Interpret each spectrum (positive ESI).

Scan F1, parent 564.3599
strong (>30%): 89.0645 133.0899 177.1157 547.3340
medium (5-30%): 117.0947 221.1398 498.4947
Ion formula C24H54NO13+; adduct and structure open. Class: Organooxygen compounds. Estimated probability 1.00. Retention 214 s.
Fragment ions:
- 547.3340 C24H51O13+ loss of NH3
- 221.1398 C10H21O5+

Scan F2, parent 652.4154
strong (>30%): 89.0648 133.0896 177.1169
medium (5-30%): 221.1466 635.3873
Ion formula C28H62NO15+; adduct and structure open. Estimated probability 0.96. Retention 224 s.
Fragment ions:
- 635.3873 C28H59O15+ loss of NH3

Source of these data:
Acquired on: impact
Method: LC-MS C18 positive ESI, maXis Impact
Run type: blank
Keywords: Chagas, fecal, Trypanosoma cruzi
MassIVE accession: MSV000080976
